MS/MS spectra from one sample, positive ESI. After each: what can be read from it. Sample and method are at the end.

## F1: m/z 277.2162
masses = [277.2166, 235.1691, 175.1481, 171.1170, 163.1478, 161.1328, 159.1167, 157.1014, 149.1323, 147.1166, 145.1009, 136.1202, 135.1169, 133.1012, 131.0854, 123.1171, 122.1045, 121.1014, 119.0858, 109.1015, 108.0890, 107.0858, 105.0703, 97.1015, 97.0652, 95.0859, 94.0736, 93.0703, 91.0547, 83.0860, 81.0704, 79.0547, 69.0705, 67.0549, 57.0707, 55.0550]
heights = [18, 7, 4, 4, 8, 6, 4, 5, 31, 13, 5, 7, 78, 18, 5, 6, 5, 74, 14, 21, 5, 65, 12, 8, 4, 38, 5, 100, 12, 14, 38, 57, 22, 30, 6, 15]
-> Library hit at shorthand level: FA 18:3;O | C18H30O3 | [M+H-H2O]+. The places of the oxygens and of any double bond are not determined. (fatty acid). RT = 320 s.
Peaks: 277.2166 = C18H29O2+ precursor | 235.1691 = C15H23O2+ (loss of C3H6) | 175.1481 = C13H19+ | 163.1478 = C12H19+ | 161.1328 = C12H17+ | 159.1167 = C12H15+ | 149.1323 = C11H17+ | 145.1009 = C11H13+ | 131.0854 = C10H11+ | 119.0858 = C9H11+ | 109.1015 = C8H13+ | 107.0858 = C8H11+ | 105.0703 = C8H9+ | 97.1015 = C7H13+ | 97.0652 = C6H9O+ | 95.0859 = C7H11+ | 93.0703 = C7H9+ | 91.0547 = C7H7+ | 83.0860 = C6H11+ | 81.0704 = C6H9+ | 79.0547 = C6H7+ | 69.0705 = C5H9+ | 67.0549 = C5H7+ | 57.0707 = C4H9+ | 55.0550 = C4H7+

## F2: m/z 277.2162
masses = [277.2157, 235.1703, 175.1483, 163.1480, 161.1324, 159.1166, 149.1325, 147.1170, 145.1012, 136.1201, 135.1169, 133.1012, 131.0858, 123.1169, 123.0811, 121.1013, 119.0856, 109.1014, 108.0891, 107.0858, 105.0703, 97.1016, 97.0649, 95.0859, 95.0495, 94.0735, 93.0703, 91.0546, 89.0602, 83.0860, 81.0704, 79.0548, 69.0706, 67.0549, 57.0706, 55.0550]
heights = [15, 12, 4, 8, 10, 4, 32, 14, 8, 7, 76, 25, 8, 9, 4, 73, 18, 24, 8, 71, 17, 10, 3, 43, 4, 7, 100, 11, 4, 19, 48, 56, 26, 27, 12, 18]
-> [M+H-H2O]+ of FA 18:3;O, C18H30O3; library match, given at the level the spectrum supports. Compound class: fatty acid. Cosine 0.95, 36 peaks. RT = 323 s.
Peaks: 277.2157 = C18H29O2+ precursor | 235.1703 = C15H23O2+ (loss of C3H6) | 175.1483 = C13H19+ | 163.1480 = C12H19+ | 161.1324 = C12H17+ | 159.1166 = C12H15+ | 149.1325 = C11H17+ | 145.1012 = C11H13+ | 131.0858 = C10H11+ | 123.0811 = C8H11O+ | 119.0856 = C9H11+ | 109.1014 = C8H13+ | 107.0858 = C8H11+ | 105.0703 = C8H9+ | 97.1016 = C7H13+ | 97.0649 = C6H9O+ | 95.0859 = C7H11+ | 95.0495 = C6H7O+ | 93.0703 = C7H9+ | 91.0546 = C7H7+ | 83.0860 = C6H11+ | 81.0704 = C6H9+ | 79.0548 = C6H7+ | 69.0706 = C5H9+ | 67.0549 = C5H7+ | 57.0706 = C4H9+ | 55.0550 = C4H7+

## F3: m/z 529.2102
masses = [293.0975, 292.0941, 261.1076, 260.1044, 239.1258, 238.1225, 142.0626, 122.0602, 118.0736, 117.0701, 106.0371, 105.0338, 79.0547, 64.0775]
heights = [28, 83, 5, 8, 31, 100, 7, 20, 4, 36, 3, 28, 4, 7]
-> [M+Na]+ of C32H30N2O4. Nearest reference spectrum Asperphenamate, O=C(NC(COC(=O)C(Cc1ccccc1)NC(=O)c1ccccc1)Cc1ccccc1)c1ccccc1; the fit is partial, so an isomer is as likely. Belongs to Carboxylic acids and derivatives. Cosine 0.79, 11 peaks. RT = 323 s.
Peaks: 292.0941 = C16H15NNaO3+ | 260.1044 = C16H15NNaO+ | 238.1225 = C16H16NO+ | 122.0602 = C7H8NO+ | 117.0701 = C9H9+ | 105.0338 = C7H5O+

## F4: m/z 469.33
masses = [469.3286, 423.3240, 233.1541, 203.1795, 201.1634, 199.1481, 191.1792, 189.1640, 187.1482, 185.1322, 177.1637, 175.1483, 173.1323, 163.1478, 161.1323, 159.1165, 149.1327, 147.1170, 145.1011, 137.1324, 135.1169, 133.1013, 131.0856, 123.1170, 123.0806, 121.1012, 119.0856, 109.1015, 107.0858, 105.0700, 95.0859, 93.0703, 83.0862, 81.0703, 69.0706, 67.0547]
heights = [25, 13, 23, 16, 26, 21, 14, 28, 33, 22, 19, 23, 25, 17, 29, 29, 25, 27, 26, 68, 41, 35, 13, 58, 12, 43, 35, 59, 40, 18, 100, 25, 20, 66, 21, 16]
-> [M+H]+ of C30H44O4; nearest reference CC1(C(=O)O)CCC2(C)CCC3(C)C(=C2C1)CC(=O)C1C2(C)CCC(=O)C(C)(C)C2CCC13C, or a close isomer. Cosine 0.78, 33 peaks. RT = 326 s.
Peaks: 469.3286 = C30H45O4+ precursor | 199.1481 = C15H19+ | 189.1640 = C14H21+ | 187.1482 = C14H19+ | 177.1637 = C13H21+ | 175.1483 = C13H19+ | 173.1323 = C13H17+ | 163.1478 = C12H19+ | 161.1323 = C12H17+ | 159.1165 = C12H15+ | 149.1327 = C11H17+ | 145.1011 = C11H13+ | 131.0856 = C10H11+ | 123.0806 = C8H11O+ | 119.0856 = C9H11+ | 109.1015 = C8H13+ | 107.0858 = C8H11+ | 105.0700 = C8H9+ | 95.0859 = C7H11+ | 93.0703 = C7H9+ | 81.0703 = C6H9+ | 69.0706 = C5H9+ | 67.0547 = C5H7+

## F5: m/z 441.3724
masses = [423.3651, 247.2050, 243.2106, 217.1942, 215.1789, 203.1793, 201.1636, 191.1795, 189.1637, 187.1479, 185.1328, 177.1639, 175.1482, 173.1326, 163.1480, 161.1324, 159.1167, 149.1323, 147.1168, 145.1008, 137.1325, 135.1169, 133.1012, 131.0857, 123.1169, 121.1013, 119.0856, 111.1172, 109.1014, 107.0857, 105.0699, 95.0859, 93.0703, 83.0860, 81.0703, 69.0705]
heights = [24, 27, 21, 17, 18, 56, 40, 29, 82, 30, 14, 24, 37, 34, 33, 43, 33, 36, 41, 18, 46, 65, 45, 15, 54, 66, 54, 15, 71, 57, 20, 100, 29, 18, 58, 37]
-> Putatively 22-Hydoxy-2-hopen-1-one (C30H48O2, [M+H]+): CC(C)(O)C1CCC2(C)C1CCC1(C)C2CCC2C3(C)C(=O)C=CC(C)(C)C3CCC21C Could also be Soyaspongenol C (CC1(C)C=CC2(C)CCC3(C)C(=CCC4C5(C)CCC(O)C(C)(CO)C5CCC43C)C2C1). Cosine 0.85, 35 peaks. RT = 327 s.
Peaks: 215.1789 = C16H23+ | 203.1793 = C15H23+ | 201.1636 = C15H21+ | 191.1795 = C14H23+ | 189.1637 = C14H21+ | 187.1479 = C14H19+ | 177.1639 = C13H21+ | 175.1482 = C13H19+ | 173.1326 = C13H17+ | 163.1480 = C12H19+ | 161.1324 = C12H17+ | 159.1167 = C12H15+ | 149.1323 = C11H17+ | 145.1008 = C11H13+ | 137.1325 = C10H17+ | 119.0856 = C9H11+ | 109.1014 = C8H13+ | 107.0857 = C8H11+ | 105.0699 = C8H9+ | 95.0859 = C7H11+ | 93.0703 = C7H9+ | 83.0860 = C6H11+ | 81.0703 = C6H9+ | 69.0705 = C5H9+

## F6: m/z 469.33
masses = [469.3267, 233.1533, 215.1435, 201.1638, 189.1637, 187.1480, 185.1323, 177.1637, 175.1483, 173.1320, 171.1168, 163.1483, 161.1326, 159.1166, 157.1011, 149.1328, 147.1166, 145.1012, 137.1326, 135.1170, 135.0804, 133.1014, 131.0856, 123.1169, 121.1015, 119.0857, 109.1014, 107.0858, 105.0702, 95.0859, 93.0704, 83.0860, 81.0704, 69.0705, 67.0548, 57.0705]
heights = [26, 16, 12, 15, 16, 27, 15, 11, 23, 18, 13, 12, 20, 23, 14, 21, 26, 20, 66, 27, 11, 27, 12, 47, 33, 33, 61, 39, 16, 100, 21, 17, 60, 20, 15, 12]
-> C30H44O4, [M+H]+: CC1(C(=O)O)CCC2(C)CCC3(C)C(=C2C1)CC(=O)C1C2(C)CCC(=O)C(C)(C)C2CCC13C or an isomer (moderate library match). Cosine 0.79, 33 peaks. RT = 330 s.
Peaks: 469.3267 = C30H45O4+ precursor | 215.1435 = C15H19O+ | 189.1637 = C14H21+ | 187.1480 = C14H19+ | 177.1637 = C13H21+ | 175.1483 = C13H19+ | 173.1320 = C13H17+ | 171.1168 = C13H15+ | 163.1483 = C12H19+ | 161.1326 = C12H17+ | 159.1166 = C12H15+ | 157.1011 = C12H13+ | 149.1328 = C11H17+ | 145.1012 = C11H13+ | 135.0804 = C9H11O+ | 131.0856 = C10H11+ | 119.0857 = C9H11+ | 109.1014 = C8H13+ | 107.0858 = C8H11+ | 105.0702 = C8H9+ | 95.0859 = C7H11+ | 93.0704 = C7H9+ | 81.0704 = C6H9+ | 69.0705 = C5H9+ | 67.0548 = C5H7+

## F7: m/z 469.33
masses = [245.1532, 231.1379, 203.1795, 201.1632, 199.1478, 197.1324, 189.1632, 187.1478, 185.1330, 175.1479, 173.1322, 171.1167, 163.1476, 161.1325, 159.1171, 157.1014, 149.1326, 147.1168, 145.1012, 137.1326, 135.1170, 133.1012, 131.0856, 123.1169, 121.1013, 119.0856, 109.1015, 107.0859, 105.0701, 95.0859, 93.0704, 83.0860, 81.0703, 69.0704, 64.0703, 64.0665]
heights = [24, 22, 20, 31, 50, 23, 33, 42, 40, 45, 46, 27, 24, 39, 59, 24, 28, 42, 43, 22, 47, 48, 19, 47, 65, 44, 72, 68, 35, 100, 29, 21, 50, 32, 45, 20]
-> C30H44O4, [M+H]+: CC1(C(=O)O)CCC2(C)CCC3(C)C(=C2C1)CC(=O)C1C2(C)CCC(=O)C(C)(C)C2CCC13C or an isomer (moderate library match). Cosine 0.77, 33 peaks. RT = 340 s.
Peaks: 199.1478 = C15H19+ | 197.1324 = C15H17+ | 189.1632 = C14H21+ | 187.1478 = C14H19+ | 175.1479 = C13H19+ | 173.1322 = C13H17+ | 171.1167 = C13H15+ | 163.1476 = C12H19+ | 161.1325 = C12H17+ | 159.1171 = C12H15+ | 157.1014 = C12H13+ | 149.1326 = C11H17+ | 145.1012 = C11H13+ | 131.0856 = C10H11+ | 119.0856 = C9H11+ | 109.1015 = C8H13+ | 107.0859 = C8H11+ | 105.0701 = C8H9+ | 95.0859 = C7H11+ | 93.0704 = C7H9+ | 81.0703 = C6H9+ | 69.0704 = C5H9+

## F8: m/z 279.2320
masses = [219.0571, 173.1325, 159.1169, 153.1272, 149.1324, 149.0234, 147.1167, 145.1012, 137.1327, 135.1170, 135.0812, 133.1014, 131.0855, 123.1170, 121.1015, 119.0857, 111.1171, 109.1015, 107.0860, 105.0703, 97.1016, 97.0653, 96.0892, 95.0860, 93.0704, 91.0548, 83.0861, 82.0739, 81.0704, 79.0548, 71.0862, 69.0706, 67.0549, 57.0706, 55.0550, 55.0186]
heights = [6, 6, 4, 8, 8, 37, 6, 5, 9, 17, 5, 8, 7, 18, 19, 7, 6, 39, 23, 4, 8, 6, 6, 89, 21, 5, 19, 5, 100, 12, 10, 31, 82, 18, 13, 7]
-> [M+H-H2O]+ of FA 18:2;O, C18H32O3; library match, given at the level the spectrum supports. The places of the oxygens and of any double bond are not determined. Class: fatty acid. RT = 345 s.
Peaks: 149.1324 = C11H17+ | 145.1012 = C11H13+ | 137.1327 = C10H17+ | 135.0812 = C9H11O+ | 131.0855 = C10H11+ | 119.0857 = C9H11+ | 109.1015 = C8H13+ | 107.0860 = C8H11+ | 105.0703 = C8H9+ | 97.1016 = C7H13+ | 97.0653 = C6H9O+ | 95.0860 = C7H11+ | 93.0704 = C7H9+ | 91.0548 = C7H7+ | 83.0861 = C6H11+ | 81.0704 = C6H9+ | 79.0548 = C6H7+ | 71.0862 = C5H11+ | 69.0706 = C5H9+ | 67.0549 = C5H7+ | 57.0706 = C4H9+ | 55.0550 = C4H7+

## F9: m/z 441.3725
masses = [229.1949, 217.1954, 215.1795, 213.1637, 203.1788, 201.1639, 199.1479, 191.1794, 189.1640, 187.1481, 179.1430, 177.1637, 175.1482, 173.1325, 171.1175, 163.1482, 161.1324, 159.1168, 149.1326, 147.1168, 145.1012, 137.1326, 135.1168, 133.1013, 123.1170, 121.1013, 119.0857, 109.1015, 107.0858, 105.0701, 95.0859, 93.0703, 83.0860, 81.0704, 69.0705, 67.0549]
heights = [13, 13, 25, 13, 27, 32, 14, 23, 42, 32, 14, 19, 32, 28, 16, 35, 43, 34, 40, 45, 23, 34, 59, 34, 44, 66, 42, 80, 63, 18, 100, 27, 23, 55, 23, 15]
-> [M+H]+, C30H48O2, CC(C)(O)C1CCC2(C)C1CCC1(C)C2CCC2C3(C)C(=O)C=CC(C)(C)C3CCC21C, 22-Hydoxy-2-hopen-1-one [level 2] Ambiguous: Soyaspongenol C (CC1(C)C=CC2(C)CCC3(C)C(=CCC4C5(C)CCC(O)C(C)(CO)C5CCC43C)C2C1) fits too. RT = 350 s.
Peaks: 217.1954 = C16H25+ | 215.1795 = C16H23+ | 213.1637 = C16H21+ | 203.1788 = C15H23+ | 201.1639 = C15H21+ | 199.1479 = C15H19+ | 191.1794 = C14H23+ | 189.1640 = C14H21+ | 187.1481 = C14H19+ | 177.1637 = C13H21+ | 175.1482 = C13H19+ | 173.1325 = C13H17+ | 171.1175 = C13H15+ | 163.1482 = C12H19+ | 161.1324 = C12H17+ | 159.1168 = C12H15+ | 149.1326 = C11H17+ | 145.1012 = C11H13+ | 137.1326 = C10H17+ | 119.0857 = C9H11+ | 109.1015 = C8H13+ | 107.0858 = C8H11+ | 105.0701 = C8H9+ | 95.0859 = C7H11+ | 93.0703 = C7H9+ | 83.0860 = C6H11+ | 81.0704 = C6H9+ | 69.0705 = C5H9+ | 67.0549 = C5H7+

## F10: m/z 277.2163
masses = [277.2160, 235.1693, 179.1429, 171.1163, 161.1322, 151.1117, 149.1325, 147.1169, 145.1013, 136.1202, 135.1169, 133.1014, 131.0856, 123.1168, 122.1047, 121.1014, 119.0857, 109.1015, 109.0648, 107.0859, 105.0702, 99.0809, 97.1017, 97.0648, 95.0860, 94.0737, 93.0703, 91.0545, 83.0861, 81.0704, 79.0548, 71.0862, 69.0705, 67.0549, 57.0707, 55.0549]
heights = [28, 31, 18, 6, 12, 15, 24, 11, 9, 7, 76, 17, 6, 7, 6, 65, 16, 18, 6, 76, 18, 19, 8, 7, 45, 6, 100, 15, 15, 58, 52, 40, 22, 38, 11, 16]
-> [M+H-H2O]+ of FA 18:3;O, C18H30O3; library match, given at the level the spectrum supports. The places of the oxygens and of any double bond are not determined. (fatty acid). RT = 351 s.
Peaks: 277.2160 = C18H29O2+ precursor | 235.1693 = C15H23O2+ (loss of C3H6) | 179.1429 = C12H19O+ (loss of C6H10O) | 161.1322 = C12H17+ | 151.1117 = C10H15O+ | 149.1325 = C11H17+ | 145.1013 = C11H13+ | 131.0856 = C10H11+ | 119.0857 = C9H11+ | 109.1015 = C8H13+ | 107.0859 = C8H11+ | 105.0702 = C8H9+ | 99.0809 = C6H11O+ | 97.1017 = C7H13+ | 97.0648 = C6H9O+ | 95.0860 = C7H11+ | 93.0703 = C7H9+ | 91.0545 = C7H7+ | 83.0861 = C6H11+ | 81.0704 = C6H9+ | 79.0548 = C6H7+ | 71.0862 = C5H11+ | 69.0705 = C5H9+ | 67.0549 = C5H7+ | 57.0707 = C4H9+ | 55.0549 = C4H7+

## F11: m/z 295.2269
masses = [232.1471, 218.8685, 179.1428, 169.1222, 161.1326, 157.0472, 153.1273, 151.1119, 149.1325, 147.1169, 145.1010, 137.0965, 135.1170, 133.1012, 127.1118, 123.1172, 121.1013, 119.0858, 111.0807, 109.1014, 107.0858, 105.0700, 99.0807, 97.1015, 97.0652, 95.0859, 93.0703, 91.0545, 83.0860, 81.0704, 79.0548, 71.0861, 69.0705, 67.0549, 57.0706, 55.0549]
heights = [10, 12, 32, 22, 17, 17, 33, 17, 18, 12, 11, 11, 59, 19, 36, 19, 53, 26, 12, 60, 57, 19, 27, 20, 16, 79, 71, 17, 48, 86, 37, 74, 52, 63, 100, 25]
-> FA 18:3;O, C18H30O3, [M+H]+ (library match). Only the carbons, unsaturation and extra oxygens of the chain are known. Compound class: fatty acid. RT = 351 s.
Peaks: 179.1428 = C12H19O+ | 161.1326 = C12H17+ | 153.1273 = C10H17O+ | 151.1119 = C10H15O+ | 149.1325 = C11H17+ | 145.1010 = C11H13+ | 137.0965 = C9H13O+ | 127.1118 = C8H15O+ | 119.0858 = C9H11+ | 109.1014 = C8H13+ | 107.0858 = C8H11+ | 105.0700 = C8H9+ | 99.0807 = C6H11O+ | 97.1015 = C7H13+ | 97.0652 = C6H9O+ | 95.0859 = C7H11+ | 93.0703 = C7H9+ | 91.0545 = C7H7+ | 83.0860 = C6H11+ | 81.0704 = C6H9+ | 79.0548 = C6H7+ | 71.0861 = C5H11+ | 69.0705 = C5H9+ | 67.0549 = C5H7+ | 57.0706 = C4H9+ | 55.0549 = C4H7+

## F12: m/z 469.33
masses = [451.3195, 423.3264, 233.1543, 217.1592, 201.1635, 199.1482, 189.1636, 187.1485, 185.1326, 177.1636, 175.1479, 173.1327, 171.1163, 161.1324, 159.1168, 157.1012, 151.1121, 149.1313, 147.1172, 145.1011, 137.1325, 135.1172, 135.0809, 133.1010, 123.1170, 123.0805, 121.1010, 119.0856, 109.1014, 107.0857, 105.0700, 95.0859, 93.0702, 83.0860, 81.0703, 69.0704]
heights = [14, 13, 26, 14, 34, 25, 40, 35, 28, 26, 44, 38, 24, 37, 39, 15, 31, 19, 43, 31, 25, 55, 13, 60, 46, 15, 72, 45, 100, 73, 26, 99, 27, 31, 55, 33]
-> Level 3: C30H44O4 | [M+H]+ | CC1(C(=O)O)CCC2(C)CCC3(C)C(=C2C1)CC(=O)C1C2(C)CCC(=O)C(C)(C)C2CCC13C or isomer. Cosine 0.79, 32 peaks. RT = 352 s.
Peaks: 451.3195 = C30H43O3+ (loss of H2O) | 423.3264 = C29H43O2+ (loss of CH2O2) | 217.1592 = C15H21O+ | 199.1482 = C15H19+ | 189.1636 = C14H21+ | 187.1485 = C14H19+ | 177.1636 = C13H21+ | 175.1479 = C13H19+ | 173.1327 = C13H17+ | 171.1163 = C13H15+ | 161.1324 = C12H17+ | 159.1168 = C12H15+ | 157.1012 = C12H13+ | 145.1011 = C11H13+ | 135.0809 = C9H11O+ | 123.0805 = C8H11O+ | 119.0856 = C9H11+ | 109.1014 = C8H13+ | 107.0857 = C8H11+ | 105.0700 = C8H9+ | 95.0859 = C7H11+ | 93.0702 = C7H9+ | 81.0703 = C6H9+ | 69.0704 = C5H9+

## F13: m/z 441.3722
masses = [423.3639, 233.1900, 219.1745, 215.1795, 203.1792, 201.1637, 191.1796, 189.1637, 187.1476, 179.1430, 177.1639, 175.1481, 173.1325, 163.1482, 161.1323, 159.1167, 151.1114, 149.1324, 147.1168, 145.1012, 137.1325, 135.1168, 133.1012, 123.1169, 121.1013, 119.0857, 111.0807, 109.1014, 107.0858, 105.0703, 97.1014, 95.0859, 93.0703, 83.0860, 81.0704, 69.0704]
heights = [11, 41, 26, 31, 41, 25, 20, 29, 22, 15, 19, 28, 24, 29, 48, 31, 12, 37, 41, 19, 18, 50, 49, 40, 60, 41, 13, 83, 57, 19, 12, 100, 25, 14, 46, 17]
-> 22-Hydoxy-2-hopen-1-one, C30H48O2, [M+H]+, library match (level 2). SMILES CC(C)(O)C1CCC2(C)C1CCC1(C)C2CCC2C3(C)C(=O)C=CC(C)(C)C3CCC21C Could also be Soyaspongenol C (CC1(C)C=CC2(C)CCC3(C)C(=CCC4C5(C)CCC(O)C(C)(CO)C5CCC43C)C2C1). RT = 363 s.
Peaks: 423.3639 = C30H47O+ (loss of H2O) | 233.1900 = C16H25O+ | 219.1745 = C15H23O+ | 215.1795 = C16H23+ | 203.1792 = C15H23+ | 201.1637 = C15H21+ | 191.1796 = C14H23+ | 189.1637 = C14H21+ | 187.1476 = C14H19+ | 177.1639 = C13H21+ | 175.1481 = C13H19+ | 173.1325 = C13H17+ | 163.1482 = C12H19+ | 161.1323 = C12H17+ | 159.1167 = C12H15+ | 151.1114 = C10H15O+ | 149.1324 = C11H17+ | 145.1012 = C11H13+ | 137.1325 = C10H17+ | 119.0857 = C9H11+ | 109.1014 = C8H13+ | 107.0858 = C8H11+ | 105.0703 = C8H9+ | 95.0859 = C7H11+ | 93.0703 = C7H9+ | 83.0860 = C6H11+ | 81.0704 = C6H9+ | 69.0704 = C5H9+

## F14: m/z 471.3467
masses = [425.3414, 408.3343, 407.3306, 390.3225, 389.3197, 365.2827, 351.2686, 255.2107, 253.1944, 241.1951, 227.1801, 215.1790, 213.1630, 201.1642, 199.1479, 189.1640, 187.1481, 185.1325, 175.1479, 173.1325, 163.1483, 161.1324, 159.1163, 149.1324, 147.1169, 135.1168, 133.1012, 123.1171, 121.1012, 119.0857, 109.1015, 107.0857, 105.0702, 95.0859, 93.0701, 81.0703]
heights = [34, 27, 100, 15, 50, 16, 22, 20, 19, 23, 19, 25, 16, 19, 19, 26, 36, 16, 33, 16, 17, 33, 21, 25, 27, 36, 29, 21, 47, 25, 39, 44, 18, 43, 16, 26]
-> [M+H]+ of C30H46O4; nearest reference C=C(C)C1CCC2(C(=O)O)CCC3(C)C(CCC4C5(C)CCC(=O)C(C)(C)C5C(O)CC43C)C12, or a close isomer. (Prenol lipids). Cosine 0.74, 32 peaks. RT = 364 s.
Peaks: 407.3306 = C29H43O+ (loss of CH2O2 + H2O) | 389.3197 = C29H41+ (loss of CH6O4) | 215.1790 = C16H23+ | 201.1642 = C15H21+ | 199.1479 = C15H19+ | 189.1640 = C14H21+ | 187.1481 = C14H19+ | 185.1325 = C14H17+ | 175.1479 = C13H19+ | 173.1325 = C13H17+ | 163.1483 = C12H19+ | 161.1324 = C12H17+ | 159.1163 = C12H15+ | 149.1324 = C11H17+ | 119.0857 = C9H11+ | 109.1015 = C8H13+ | 107.0857 = C8H11+ | 105.0702 = C8H9+ | 95.0859 = C7H11+ | 93.0701 = C7H9+ | 81.0703 = C6H9+

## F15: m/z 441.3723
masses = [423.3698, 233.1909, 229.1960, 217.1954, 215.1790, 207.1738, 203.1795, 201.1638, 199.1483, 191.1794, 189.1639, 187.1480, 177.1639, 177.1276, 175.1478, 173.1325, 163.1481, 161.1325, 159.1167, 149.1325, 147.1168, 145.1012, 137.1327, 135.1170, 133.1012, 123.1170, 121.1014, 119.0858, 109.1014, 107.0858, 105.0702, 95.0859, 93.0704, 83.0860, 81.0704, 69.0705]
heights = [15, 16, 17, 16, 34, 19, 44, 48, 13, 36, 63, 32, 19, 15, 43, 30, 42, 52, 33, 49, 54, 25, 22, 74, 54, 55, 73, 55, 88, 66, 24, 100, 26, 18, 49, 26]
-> Level 2: 22-Hydoxy-2-hopen-1-one | C30H48O2 | [M+H]+ | CC(C)(O)C1CCC2(C)C1CCC1(C)C2CCC2C3(C)C(=O)C=CC(C)(C)C3CCC21C Alternative with the same formula: Soyaspongenol C (CC1(C)C=CC2(C)CCC3(C)C(=CCC4C5(C)CCC(O)C(C)(CO)C5CCC43C)C2C1). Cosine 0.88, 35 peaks. RT = 367 s.
Peaks: 233.1909 = C16H25O+ | 217.1954 = C16H25+ | 215.1790 = C16H23+ | 203.1795 = C15H23+ | 201.1638 = C15H21+ | 199.1483 = C15H19+ | 191.1794 = C14H23+ | 189.1639 = C14H21+ | 187.1480 = C14H19+ | 177.1639 = C13H21+ | 175.1478 = C13H19+ | 173.1325 = C13H17+ | 163.1481 = C12H19+ | 161.1325 = C12H17+ | 159.1167 = C12H15+ | 149.1325 = C11H17+ | 145.1012 = C11H13+ | 137.1327 = C10H17+ | 119.0858 = C9H11+ | 109.1014 = C8H13+ | 107.0858 = C8H11+ | 105.0702 = C8H9+ | 95.0859 = C7H11+ | 93.0704 = C7H9+ | 83.0860 = C6H11+ | 81.0704 = C6H9+ | 69.0705 = C5H9+

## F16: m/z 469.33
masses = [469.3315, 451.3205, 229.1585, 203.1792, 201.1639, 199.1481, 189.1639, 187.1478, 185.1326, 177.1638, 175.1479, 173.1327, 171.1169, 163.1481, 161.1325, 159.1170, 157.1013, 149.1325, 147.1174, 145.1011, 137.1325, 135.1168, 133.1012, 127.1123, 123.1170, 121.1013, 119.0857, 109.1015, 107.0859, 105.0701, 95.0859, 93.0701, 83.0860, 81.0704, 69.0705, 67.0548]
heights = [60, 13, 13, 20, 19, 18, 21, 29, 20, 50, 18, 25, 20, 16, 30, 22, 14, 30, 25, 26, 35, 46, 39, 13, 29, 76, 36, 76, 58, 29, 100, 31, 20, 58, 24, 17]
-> [M+H]+ of C30H44O4; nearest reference CC1(C(=O)O)CCC2(C)CCC3(C)C(=C2C1)CC(=O)C1C2(C)CCC(=O)C(C)(C)C2CCC13C, or a close isomer. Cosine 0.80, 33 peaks. RT = 373 s.
Peaks: 469.3315 = C30H45O4+ precursor | 451.3205 = C30H43O3+ (loss of H2O) | 199.1481 = C15H19+ | 189.1639 = C14H21+ | 187.1478 = C14H19+ | 177.1638 = C13H21+ | 175.1479 = C13H19+ | 173.1327 = C13H17+ | 171.1169 = C13H15+ | 163.1481 = C12H19+ | 161.1325 = C12H17+ | 159.1170 = C12H15+ | 157.1013 = C12H13+ | 149.1325 = C11H17+ | 145.1011 = C11H13+ | 119.0857 = C9H11+ | 109.1015 = C8H13+ | 107.0859 = C8H11+ | 105.0701 = C8H9+ | 95.0859 = C7H11+ | 93.0701 = C7H9+ | 81.0704 = C6H9+ | 69.0705 = C5H9+ | 67.0548 = C5H7+

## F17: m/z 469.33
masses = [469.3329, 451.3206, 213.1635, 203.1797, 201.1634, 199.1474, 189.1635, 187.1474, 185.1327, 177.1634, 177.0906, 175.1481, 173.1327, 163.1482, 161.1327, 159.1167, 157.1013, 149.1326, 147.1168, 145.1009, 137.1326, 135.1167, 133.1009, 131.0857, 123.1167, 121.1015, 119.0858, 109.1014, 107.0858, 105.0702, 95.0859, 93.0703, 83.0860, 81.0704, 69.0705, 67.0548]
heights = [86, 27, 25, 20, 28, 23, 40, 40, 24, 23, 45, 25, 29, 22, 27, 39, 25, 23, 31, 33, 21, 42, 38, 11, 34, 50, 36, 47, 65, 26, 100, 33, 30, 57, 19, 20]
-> C30H44O4, [M+H]+: CC1(C(=O)O)CCC2(C)CCC3(C)C(=C2C1)CC(=O)C1C2(C)CCC(=O)C(C)(C)C2CCC13C or an isomer (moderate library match). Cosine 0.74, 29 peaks. RT = 377 s.
Peaks: 469.3329 = C30H45O4+ precursor | 451.3206 = C30H43O3+ (loss of H2O) | 199.1474 = C15H19+ | 189.1635 = C14H21+ | 187.1474 = C14H19+ | 177.1634 = C13H21+ | 175.1481 = C13H19+ | 173.1327 = C13H17+ | 163.1482 = C12H19+ | 161.1327 = C12H17+ | 159.1167 = C12H15+ | 157.1013 = C12H13+ | 149.1326 = C11H17+ | 145.1009 = C11H13+ | 131.0857 = C10H11+ | 119.0858 = C9H11+ | 109.1014 = C8H13+ | 107.0858 = C8H11+ | 105.0702 = C8H9+ | 95.0859 = C7H11+ | 93.0703 = C7H9+ | 81.0704 = C6H9+ | 69.0705 = C5H9+ | 67.0548 = C5H7+

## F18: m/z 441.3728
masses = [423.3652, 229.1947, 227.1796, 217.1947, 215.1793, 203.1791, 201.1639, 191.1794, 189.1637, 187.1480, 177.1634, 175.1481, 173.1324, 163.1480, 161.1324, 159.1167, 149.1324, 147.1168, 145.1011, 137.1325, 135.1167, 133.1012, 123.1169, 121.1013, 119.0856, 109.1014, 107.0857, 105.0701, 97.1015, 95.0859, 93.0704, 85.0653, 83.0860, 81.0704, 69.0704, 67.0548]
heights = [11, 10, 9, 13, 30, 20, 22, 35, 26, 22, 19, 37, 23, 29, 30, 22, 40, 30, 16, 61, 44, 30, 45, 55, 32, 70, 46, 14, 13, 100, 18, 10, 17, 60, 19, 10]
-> Level 2: 22-Hydoxy-2-hopen-1-one | C30H48O2 | [M+H]+ | CC(C)(O)C1CCC2(C)C1CCC1(C)C2CCC2C3(C)C(=O)C=CC(C)(C)C3CCC21C. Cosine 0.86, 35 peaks. RT = 381 s.
Peaks: 217.1947 = C16H25+ | 215.1793 = C16H23+ | 203.1791 = C15H23+ | 201.1639 = C15H21+ | 191.1794 = C14H23+ | 189.1637 = C14H21+ | 187.1480 = C14H19+ | 177.1634 = C13H21+ | 175.1481 = C13H19+ | 173.1324 = C13H17+ | 163.1480 = C12H19+ | 161.1324 = C12H17+ | 159.1167 = C12H15+ | 149.1324 = C11H17+ | 145.1011 = C11H13+ | 137.1325 = C10H17+ | 119.0856 = C9H11+ | 109.1014 = C8H13+ | 107.0857 = C8H11+ | 105.0701 = C8H9+ | 95.0859 = C7H11+ | 93.0704 = C7H9+ | 83.0860 = C6H11+ | 81.0704 = C6H9+ | 69.0704 = C5H9+ | 67.0548 = C5H7+

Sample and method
Organism: Euphorbiaceae
Mass spectrometer: Q-Exactive Plus
Preparation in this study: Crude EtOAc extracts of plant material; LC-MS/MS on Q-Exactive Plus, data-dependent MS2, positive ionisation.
Setting: New Caledonia
Method: Q-Exactive Plus, ddMS2, positive mode
Extract: ethyl acetate
Material: plant crude extract
Project: New Caledonian Euphorbiaceae part2
